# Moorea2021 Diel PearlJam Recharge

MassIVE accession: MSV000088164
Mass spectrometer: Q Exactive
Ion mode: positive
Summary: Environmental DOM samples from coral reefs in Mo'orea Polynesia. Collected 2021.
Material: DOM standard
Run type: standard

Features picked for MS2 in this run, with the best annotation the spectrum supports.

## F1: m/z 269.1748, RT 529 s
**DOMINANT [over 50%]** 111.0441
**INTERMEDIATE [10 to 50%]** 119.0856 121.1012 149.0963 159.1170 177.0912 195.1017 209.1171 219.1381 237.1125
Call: The ion is C15H25O4+. (p = 0.99).
Annotated peaks: 111.0441 = C6H7O2+; 119.0856 = C9H11+; 121.1012 = C9H13+; 149.0963 = C10H13O+; 159.1170 = C12H15+; 195.1017 = C11H15O3+; 209.1171 = C12H17O3+; 219.1381 = C14H19O2+

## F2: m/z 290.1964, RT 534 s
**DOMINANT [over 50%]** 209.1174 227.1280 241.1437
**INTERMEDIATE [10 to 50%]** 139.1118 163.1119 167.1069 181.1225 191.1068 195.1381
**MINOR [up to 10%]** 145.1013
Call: The ion is C14H28NO5+. (p = 1.00).
Annotated peaks: 139.1118 = C9H15O+; 145.1013 = C11H13+; 163.1119 = C11H15O+; 181.1225 = C11H17O2+; 191.1068 = C12H15O2+; 195.1381 = C12H19O2+; 209.1174 = C12H17O3+; 227.1280 = C12H19O4+; 241.1437 = C13H21O4+

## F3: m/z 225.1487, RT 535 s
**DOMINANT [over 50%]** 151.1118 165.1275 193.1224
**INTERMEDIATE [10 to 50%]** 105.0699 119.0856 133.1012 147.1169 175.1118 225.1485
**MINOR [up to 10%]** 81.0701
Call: The ion is C13H21O3+. (p = 1.00).
Annotated peaks: 81.0701 = C6H9+; 105.0699 = C8H9+; 119.0856 = C9H11+; 133.1012 = C10H13+; 147.1169 = C11H15+; 151.1118 = C10H15O+; 165.1275 = C11H17O+; 175.1118 = C12H15O+; 193.1224 = C12H17O2+; 225.1485 = C13H21O3+ (precursor)

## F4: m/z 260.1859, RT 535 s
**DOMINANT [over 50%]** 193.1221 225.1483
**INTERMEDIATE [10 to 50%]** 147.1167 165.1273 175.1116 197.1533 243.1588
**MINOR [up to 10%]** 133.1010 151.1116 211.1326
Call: The ion is C13H26NO4+. (p = 1.00).
Annotated peaks: 133.1010 = C10H13+; 147.1167 = C11H15+; 151.1116 = C10H15O+; 165.1273 = C11H17O+; 175.1116 = C12H15O+; 193.1221 = C12H17O2+; 197.1533 = C12H21O2+; 211.1326 = C12H19O3+; 225.1483 = C13H21O3+; 243.1588 = C13H23O4+

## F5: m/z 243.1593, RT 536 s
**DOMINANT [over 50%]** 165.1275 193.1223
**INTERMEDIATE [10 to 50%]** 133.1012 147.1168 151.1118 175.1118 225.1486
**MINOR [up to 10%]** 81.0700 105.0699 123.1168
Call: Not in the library, but it fragments like Methyl jasmonate (CCC=CCC1C(=O)CCC1CC(=O)OC) offset by +18.0106 = +H2O. (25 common, 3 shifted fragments) That gives C13H23O4+. The link is tentative.
Annotated peaks: 81.0700 = C6H9+; 105.0699 = C8H9+; 123.1168 = C9H15+; 133.1012 = C10H13+; 147.1168 = C11H15+; 151.1118 = C10H15O+; 165.1275 = C11H17O+; 175.1118 = C12H15O+; 193.1223 = C12H17O2+; 225.1486 = C13H21O3+

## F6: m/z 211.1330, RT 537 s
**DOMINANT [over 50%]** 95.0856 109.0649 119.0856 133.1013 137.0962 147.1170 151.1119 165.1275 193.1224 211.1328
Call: The ion is C12H19O3+. (p = 1.00).
Annotated peaks: 95.0856 = C7H11+; 109.0649 = C7H9O+; 119.0856 = C9H11+; 133.1013 = C10H13+; 137.0962 = C9H13O+; 147.1170 = C11H15+; 151.1119 = C10H15O+; 165.1275 = C11H17O+; 193.1224 = C12H17O2+; 211.1328 = C12H19O3+ (precursor)

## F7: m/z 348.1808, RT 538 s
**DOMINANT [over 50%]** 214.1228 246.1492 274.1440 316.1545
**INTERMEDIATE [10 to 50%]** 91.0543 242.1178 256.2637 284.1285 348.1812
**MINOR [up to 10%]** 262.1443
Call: Likely formula C19H25NO5 ([M+H]+, ion C19H26NO5+). (p = 0.98).
Annotated peaks: 91.0543 = C7H7+; 214.1228 = C14H16NO+; 242.1178 = C15H16NO2+; 246.1492 = C15H20NO2+; 262.1443 = C15H20NO3+; 274.1440 = C16H20NO3+; 284.1285 = C17H18NO3+; 316.1545 = C18H22NO4+; 348.1812 = C19H26NO5+ (precursor)

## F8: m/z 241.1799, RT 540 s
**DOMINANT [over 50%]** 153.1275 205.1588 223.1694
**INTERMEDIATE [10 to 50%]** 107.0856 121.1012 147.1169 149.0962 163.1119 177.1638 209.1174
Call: The ion is C14H25O3+. This ion alone may not settle the call. (p = 0.98).
Annotated peaks: 107.0856 = C8H11+; 121.1012 = C9H13+; 147.1169 = C11H15+; 153.1275 = C10H17O+; 163.1119 = C11H15O+; 177.1638 = C13H21+; 205.1588 = C14H21O+; 223.1694 = C14H23O2+

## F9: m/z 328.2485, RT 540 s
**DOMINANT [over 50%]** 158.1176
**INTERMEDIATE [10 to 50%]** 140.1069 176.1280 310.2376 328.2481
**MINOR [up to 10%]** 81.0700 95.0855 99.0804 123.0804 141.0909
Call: Level 3: C18H33NO4 | [M+H]+ | CC(C)CC1NC(=O)CCCCCCCC(C)OC(=O)CC1O or isomer.
Annotated peaks: 123.0804 = C8H11O+; 140.1069 = C8H14NO+; 158.1176 = C8H16NO2+; 176.1280 = C8H18NO3+; 310.2376 = C18H32NO3+; 328.2481 = C18H34NO4+ (precursor)

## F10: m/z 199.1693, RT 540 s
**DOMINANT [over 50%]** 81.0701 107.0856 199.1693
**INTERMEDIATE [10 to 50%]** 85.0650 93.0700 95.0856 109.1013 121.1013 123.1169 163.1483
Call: The ion is C12H23O2+. (p = 1.00).
Annotated peaks: 81.0701 = C6H9+; 85.0650 = C5H9O+; 93.0700 = C7H9+; 95.0856 = C7H11+; 107.0856 = C8H11+; 109.1013 = C8H13+; 121.1013 = C9H13+; 123.1169 = C9H15+; 163.1483 = C12H19+; 199.1693 = C12H23O2+ (precursor)

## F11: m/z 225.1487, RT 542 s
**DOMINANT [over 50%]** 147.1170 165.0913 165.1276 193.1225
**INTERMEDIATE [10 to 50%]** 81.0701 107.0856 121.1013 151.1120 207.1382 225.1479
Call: The ion is C13H21O3+. (p = 1.00).
Annotated peaks: 81.0701 = C6H9+; 107.0856 = C8H11+; 121.1013 = C9H13+; 147.1170 = C11H15+; 151.1120 = C10H15O+; 165.0913 = C10H13O2+; 165.1276 = C11H17O+; 193.1225 = C12H17O2+; 207.1382 = C13H19O2+; 225.1479 = C13H21O3+ (precursor)

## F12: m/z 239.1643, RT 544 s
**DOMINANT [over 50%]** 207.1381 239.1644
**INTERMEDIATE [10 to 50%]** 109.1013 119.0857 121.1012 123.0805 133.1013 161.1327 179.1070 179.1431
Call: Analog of Methyl jasmonate (CCC=CCC1C(=O)CCC1CC(=O)OC); mass difference +14.0157, +CH2. 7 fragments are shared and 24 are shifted. Formula C14H22O3, [M+H]+. The link is tentative.
Annotated peaks: 109.1013 = C8H13+; 119.0857 = C9H11+; 121.1012 = C9H13+; 123.0805 = C8H11O+; 133.1013 = C10H13+; 161.1327 = C12H17+; 179.1070 = C11H15O2+; 179.1431 = C12H19O+; 207.1381 = C13H19O2+; 239.1644 = C14H23O3+ (precursor)

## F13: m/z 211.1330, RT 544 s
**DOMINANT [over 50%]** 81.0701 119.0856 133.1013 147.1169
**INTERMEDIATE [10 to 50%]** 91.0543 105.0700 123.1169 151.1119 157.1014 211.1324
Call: The ion is C12H19O3+. (p = 1.00).
Annotated peaks: 81.0701 = C6H9+; 91.0543 = C7H7+; 105.0700 = C8H9+; 119.0856 = C9H11+; 123.1169 = C9H15+; 133.1013 = C10H13+; 147.1169 = C11H15+; 151.1119 = C10H15O+; 157.1014 = C12H13+; 211.1324 = C12H19O3+ (precursor)

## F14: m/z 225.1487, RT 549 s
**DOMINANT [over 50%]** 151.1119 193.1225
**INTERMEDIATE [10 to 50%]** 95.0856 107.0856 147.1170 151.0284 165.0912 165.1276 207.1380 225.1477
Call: Likely formula C13H20O3 ([M+H]+, ion C13H21O3+). (p = 0.98).
Annotated peaks: 95.0856 = C7H11+; 107.0856 = C8H11+; 147.1170 = C11H15+; 151.1119 = C10H15O+; 165.0912 = C10H13O2+; 165.1276 = C11H17O+; 193.1225 = C12H17O2+; 207.1380 = C13H19O2+; 225.1477 = C13H21O3+ (precursor)

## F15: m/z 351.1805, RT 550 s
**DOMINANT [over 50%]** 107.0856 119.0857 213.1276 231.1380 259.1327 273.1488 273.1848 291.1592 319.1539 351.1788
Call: The ion is C19H27O6+. (p = 0.98).
Annotated peaks: 107.0856 = C8H11+; 119.0857 = C9H11+; 213.1276 = C15H17O+; 231.1380 = C15H19O2+; 259.1327 = C16H19O3+; 273.1488 = C17H21O3+; 273.1848 = C18H25O2+; 291.1592 = C17H23O4+; 319.1539 = C18H23O5+; 351.1788 = C19H27O6+ (precursor)

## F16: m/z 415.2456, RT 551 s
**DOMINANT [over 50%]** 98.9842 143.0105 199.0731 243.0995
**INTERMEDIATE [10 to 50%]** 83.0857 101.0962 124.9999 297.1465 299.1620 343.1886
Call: C18H39O8P, [M+H]+, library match (level 2). SMILES C(CC)COCCOP(=O)(OCCOCCCC)OCCOCCC(C)O Regioisomers cannot be ruled out by MS2.
Annotated peaks: 83.0857 = C6H11+; 98.9842 = H4O4P+; 101.0962 = C6H13O+ from *CCOCCCC; 124.9999 = C2H6O4P+; 143.0105 = C2H8O5P+; 199.0731 = C6H16O5P+; 243.0995 = C8H20O6P+; 297.1465 = C12H26O6P+; 299.1620 = C12H28O6P+; 343.1886 = C14H32O7P+

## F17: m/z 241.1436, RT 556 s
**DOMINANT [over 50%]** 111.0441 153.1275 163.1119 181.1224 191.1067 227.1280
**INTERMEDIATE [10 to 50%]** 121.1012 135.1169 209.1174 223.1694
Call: The ion is C13H21O4+. (p = 0.99).
Annotated peaks: 111.0441 = C6H7O2+; 121.1012 = C9H13+; 135.1169 = C10H15+; 153.1275 = C10H17O+; 163.1119 = C11H15O+; 181.1224 = C11H17O2+; 191.1067 = C12H15O2+; 209.1174 = C12H17O3+; 227.1280 = C12H19O4+

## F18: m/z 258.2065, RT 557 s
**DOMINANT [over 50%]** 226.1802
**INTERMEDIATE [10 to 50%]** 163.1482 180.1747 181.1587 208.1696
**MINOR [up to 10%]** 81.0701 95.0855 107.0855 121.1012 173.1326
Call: The ion is C14H28NO3+. (p = 1.00).
Annotated peaks: 81.0701 = C6H9+; 95.0855 = C7H11+; 107.0855 = C8H11+; 121.1012 = C9H13+; 163.1482 = C12H19+; 173.1326 = C13H17+; 180.1747 = C12H22N+; 181.1587 = C12H21O+; 208.1696 = C13H22NO+; 226.1802 = C13H24NO2+

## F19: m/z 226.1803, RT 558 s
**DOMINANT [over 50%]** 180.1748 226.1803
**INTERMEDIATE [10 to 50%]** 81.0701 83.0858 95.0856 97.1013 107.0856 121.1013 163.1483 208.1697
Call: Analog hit: Brassylic acid | O=C(O)CCCCCCCCCCCC(=O)O | [M+H-H2O]+ | delta -0.9840 | +HN -O. (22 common, 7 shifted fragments) Ion formula C13H24NO2+. Suggests O replaced by NH (such as acid to amide). Treat the relationship as a lead only. Possibly an in-source product of F18.
Annotated peaks: 81.0701 = C6H9+; 83.0858 = C6H11+; 95.0856 = C7H11+; 97.1013 = C7H13+; 107.0856 = C8H11+; 121.1013 = C9H13+; 163.1483 = C12H19+; 180.1748 = C12H22N+; 208.1697 = C13H22NO+; 226.1803 = C13H24NO2+ (precursor)

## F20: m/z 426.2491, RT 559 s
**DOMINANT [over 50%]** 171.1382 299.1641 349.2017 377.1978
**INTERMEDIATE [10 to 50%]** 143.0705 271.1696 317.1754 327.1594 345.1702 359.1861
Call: Likely formula C22H32O7 ([M+NH4]+, ion C22H36NO7+). (p = 0.95).
Annotated peaks: 143.0705 = C7H11O3+; 171.1382 = C10H19O2+; 299.1641 = C19H23O3+; 317.1754 = C19H25O4+; 327.1594 = C20H23O4+; 345.1702 = C20H25O5+; 349.2017 = C20H29O5+; 359.1861 = C21H27O5+

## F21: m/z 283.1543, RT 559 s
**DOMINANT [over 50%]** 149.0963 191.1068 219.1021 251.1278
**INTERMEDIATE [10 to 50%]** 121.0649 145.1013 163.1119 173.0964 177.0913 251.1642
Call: The ion is C15H23O5+. (p = 1.00).
Annotated peaks: 121.0649 = C8H9O+; 145.1013 = C11H13+; 149.0963 = C10H13O+; 163.1119 = C11H15O+; 173.0964 = C12H13O+; 177.0913 = C11H13O2+; 191.1068 = C12H15O2+; 219.1021 = C13H15O3+; 251.1278 = C14H19O4+

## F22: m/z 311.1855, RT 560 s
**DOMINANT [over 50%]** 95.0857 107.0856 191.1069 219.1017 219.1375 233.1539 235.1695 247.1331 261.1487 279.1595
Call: The ion is C17H27O5+. (p = 1.00).
Annotated peaks: 95.0857 = C7H11+; 107.0856 = C8H11+; 191.1069 = C12H15O2+; 219.1375 = C14H19O2+; 233.1539 = C15H21O2+; 235.1695 = C15H23O2+; 247.1331 = C15H19O3+; 261.1487 = C16H21O3+; 279.1595 = C16H23O4+

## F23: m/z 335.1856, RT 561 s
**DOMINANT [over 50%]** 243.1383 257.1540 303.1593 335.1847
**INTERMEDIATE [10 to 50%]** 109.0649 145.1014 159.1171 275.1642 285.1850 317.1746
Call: The ion is C19H27O5+. (p = 1.00).
Annotated peaks: 109.0649 = C7H9O+; 145.1014 = C11H13+; 159.1171 = C12H15+; 243.1383 = C16H19O2+; 257.1540 = C17H21O2+; 275.1642 = C17H23O3+; 303.1593 = C18H23O4+; 317.1746 = C19H25O4+; 335.1847 = C19H27O5+ (precursor)

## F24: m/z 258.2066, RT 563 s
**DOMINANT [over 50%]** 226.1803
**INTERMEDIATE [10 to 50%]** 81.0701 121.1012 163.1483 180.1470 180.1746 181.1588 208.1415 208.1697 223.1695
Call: Likely formula C14H27NO3 ([M+H]+, ion C14H28NO3+). (p = 0.96).
Annotated peaks: 81.0701 = C6H9+; 121.1012 = C9H13+; 163.1483 = C12H19+; 180.1746 = C12H22N+; 181.1588 = C12H21O+; 208.1697 = C13H22NO+; 223.1695 = C14H23O2+; 226.1803 = C13H24NO2+
Candidates for C14H27NO3 [M+H]+, with the chance of each: COC(=O)CCCCCCCCCCCC(N)=O (in silico) 0.09; 14-amino-14-oxotetradecanoic acid, NC(=O)CCCCCCCCCCCCC(=O)O (in silico) 0.03; none of these 0.88

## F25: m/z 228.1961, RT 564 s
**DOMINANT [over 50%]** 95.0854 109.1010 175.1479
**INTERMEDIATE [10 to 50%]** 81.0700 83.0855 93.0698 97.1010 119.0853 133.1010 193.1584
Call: The ion is C13H26NO2+. (p = 1.00).
Annotated peaks: 81.0700 = C6H9+; 83.0855 = C6H11+; 93.0698 = C7H9+; 95.0854 = C7H11+; 97.1010 = C7H13+; 109.1010 = C8H13+; 119.0853 = C9H11+; 133.1010 = C10H13+; 175.1479 = C13H19+; 193.1584 = C13H21O+

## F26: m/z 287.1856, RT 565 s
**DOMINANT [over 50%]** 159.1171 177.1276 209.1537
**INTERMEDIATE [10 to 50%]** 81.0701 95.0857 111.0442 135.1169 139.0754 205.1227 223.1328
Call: Likely formula C15H26O5 ([M+H]+, ion C15H27O5+). (p = 0.94).
Annotated peaks: 81.0701 = C6H9+; 95.0857 = C7H11+; 111.0442 = C6H7O2+; 135.1169 = C10H15+; 139.0754 = C8H11O2+; 159.1171 = C12H15+; 177.1276 = C12H17O+; 205.1227 = C13H17O2+; 209.1537 = C13H21O2+; 223.1328 = C13H19O3+

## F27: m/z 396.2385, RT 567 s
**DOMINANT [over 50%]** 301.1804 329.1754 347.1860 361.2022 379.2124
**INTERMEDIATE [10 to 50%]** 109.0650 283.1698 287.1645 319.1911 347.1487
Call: The ion is C21H34NO6+. (p = 1.00).
Annotated peaks: 109.0650 = C7H9O+; 283.1698 = C19H23O2+; 287.1645 = C18H23O3+; 301.1804 = C19H25O3+; 319.1911 = C19H27O4+; 329.1754 = C20H25O4+; 347.1860 = C20H27O5+; 361.2022 = C21H29O5+; 379.2124 = C21H31O6+

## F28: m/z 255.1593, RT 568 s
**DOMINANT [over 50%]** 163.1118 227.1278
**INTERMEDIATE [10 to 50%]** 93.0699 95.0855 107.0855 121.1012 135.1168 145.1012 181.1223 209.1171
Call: Likely formula C14H22O4 ([M+H]+, ion C14H23O4+). (p = 0.98).
Annotated peaks: 93.0699 = C7H9+; 95.0855 = C7H11+; 107.0855 = C8H11+; 121.1012 = C9H13+; 135.1168 = C10H15+; 145.1012 = C11H13+; 163.1118 = C11H15O+; 181.1223 = C11H17O2+; 209.1171 = C12H17O3+; 227.1278 = C12H19O4+

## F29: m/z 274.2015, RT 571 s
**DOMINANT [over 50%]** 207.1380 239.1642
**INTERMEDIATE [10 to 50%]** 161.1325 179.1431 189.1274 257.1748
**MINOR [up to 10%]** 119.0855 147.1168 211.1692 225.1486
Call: The ion is C14H28NO4+. (p = 1.00).
Annotated peaks: 119.0855 = C9H11+; 147.1168 = C11H15+; 161.1325 = C12H17+; 179.1431 = C12H19O+; 189.1274 = C13H17O+; 207.1380 = C13H19O2+; 211.1692 = C13H23O2+; 225.1486 = C13H21O3+; 239.1642 = C14H23O3+; 257.1748 = C14H25O4+

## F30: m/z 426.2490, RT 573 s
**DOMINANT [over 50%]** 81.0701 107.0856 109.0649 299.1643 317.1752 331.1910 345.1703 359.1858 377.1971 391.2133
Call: Likely formula C22H32O7 ([M+NH4]+, ion C22H36NO7+). (p = 0.98).
Annotated peaks: 81.0701 = C6H9+; 107.0856 = C8H11+; 109.0649 = C7H9O+; 299.1643 = C19H23O3+; 317.1752 = C19H25O4+; 331.1910 = C20H27O4+; 345.1703 = C20H25O5+; 359.1858 = C21H27O5+; 377.1971 = C21H29O6+

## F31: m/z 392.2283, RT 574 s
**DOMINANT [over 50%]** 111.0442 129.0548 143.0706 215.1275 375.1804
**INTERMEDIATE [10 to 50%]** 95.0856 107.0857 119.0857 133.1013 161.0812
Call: Likely formula C18H30O8 ([M+NH4]+, ion C18H34NO8+). (p = 0.92).
Annotated peaks: 95.0856 = C7H11+; 107.0857 = C8H11+; 111.0442 = C6H7O2+; 119.0857 = C9H11+; 129.0548 = C6H9O3+; 133.1013 = C10H13+; 143.0706 = C7H11O3+; 161.0812 = C7H13O4+; 215.1275 = C11H19O4+

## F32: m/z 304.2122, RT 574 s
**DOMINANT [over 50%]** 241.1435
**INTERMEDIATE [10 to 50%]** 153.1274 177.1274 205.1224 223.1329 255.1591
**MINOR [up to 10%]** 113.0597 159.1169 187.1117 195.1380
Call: The ion is C15H30NO5+. (p = 1.00).
Annotated peaks: 113.0597 = C6H9O2+; 153.1274 = C10H17O+; 159.1169 = C12H15+; 177.1274 = C12H17O+; 187.1117 = C13H15O+; 195.1380 = C12H19O2+; 205.1224 = C13H17O2+; 223.1329 = C13H19O3+; 241.1435 = C13H21O4+; 255.1591 = C14H23O4+

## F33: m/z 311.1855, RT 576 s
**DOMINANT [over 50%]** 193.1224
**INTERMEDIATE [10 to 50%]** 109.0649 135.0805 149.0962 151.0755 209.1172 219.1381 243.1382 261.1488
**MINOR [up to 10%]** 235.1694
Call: The ion is C17H27O5+. (p = 1.00).
Annotated peaks: 109.0649 = C7H9O+; 135.0805 = C9H11O+; 149.0962 = C10H13O+; 151.0755 = C9H11O2+; 193.1224 = C12H17O2+; 209.1172 = C12H17O3+; 219.1381 = C14H19O2+; 235.1694 = C15H23O2+; 243.1382 = C16H19O2+; 261.1488 = C16H21O3+

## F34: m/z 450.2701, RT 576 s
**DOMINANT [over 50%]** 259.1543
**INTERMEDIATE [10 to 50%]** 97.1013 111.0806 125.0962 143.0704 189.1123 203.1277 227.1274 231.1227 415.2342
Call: Likely formula C21H36O9 ([M+NH4]+, ion C21H40NO9+). (p = 0.97).
Annotated peaks: 97.1013 = C7H13+; 111.0806 = C7H11O+; 125.0962 = C8H13O+; 143.0704 = C7H11O3+; 189.1123 = C9H17O4+; 203.1277 = C10H19O4+; 227.1274 = C12H19O4+; 231.1227 = C11H19O5+; 259.1543 = C13H23O5+; 415.2342 = C21H35O8+

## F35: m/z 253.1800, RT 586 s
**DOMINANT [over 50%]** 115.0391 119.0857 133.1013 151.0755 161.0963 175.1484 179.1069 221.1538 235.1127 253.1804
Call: The ion is C15H25O3+. (p = 1.00).
Annotated peaks: 115.0391 = C5H7O3+; 119.0857 = C9H11+; 133.1013 = C10H13+; 151.0755 = C9H11O2+; 175.1484 = C13H19+; 179.1069 = C11H15O2+; 221.1538 = C14H21O2+; 253.1804 = C15H25O3+ (precursor)

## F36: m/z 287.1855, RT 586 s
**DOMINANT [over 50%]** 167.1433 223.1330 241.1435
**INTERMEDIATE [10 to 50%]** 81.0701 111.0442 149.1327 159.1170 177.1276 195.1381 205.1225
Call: Likely formula C15H26O5 ([M+H]+, ion C15H27O5+). (p = 0.99).
Annotated peaks: 81.0701 = C6H9+; 111.0442 = C6H7O2+; 149.1327 = C11H17+; 159.1170 = C12H15+; 167.1433 = C11H19O+; 177.1276 = C12H17O+; 195.1381 = C12H19O2+; 205.1225 = C13H17O2+; 223.1330 = C13H19O3+; 241.1435 = C13H21O4+

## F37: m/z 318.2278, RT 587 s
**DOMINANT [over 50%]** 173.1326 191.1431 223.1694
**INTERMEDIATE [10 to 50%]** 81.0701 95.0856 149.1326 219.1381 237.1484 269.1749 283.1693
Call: Likely formula C16H28O5 ([M+NH4]+, ion C16H32NO5+). (p = 0.99).
Annotated peaks: 81.0701 = C6H9+; 95.0856 = C7H11+; 149.1326 = C11H17+; 173.1326 = C13H17+; 191.1431 = C13H19O+; 219.1381 = C14H19O2+; 223.1694 = C14H23O2+; 237.1484 = C14H21O3+; 269.1749 = C15H25O4+

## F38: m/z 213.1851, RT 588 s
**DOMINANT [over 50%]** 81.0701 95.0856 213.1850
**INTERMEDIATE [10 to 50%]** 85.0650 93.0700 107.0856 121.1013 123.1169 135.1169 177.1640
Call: Likely formula C13H24O2 ([M+H]+, ion C13H25O2+). (p = 0.91).
Annotated peaks: 81.0701 = C6H9+; 85.0650 = C5H9O+; 93.0700 = C7H9+; 95.0856 = C7H11+; 107.0856 = C8H11+; 123.1169 = C9H15+; 135.1169 = C10H15+; 177.1640 = C13H21+; 213.1850 = C13H25O2+ (precursor)
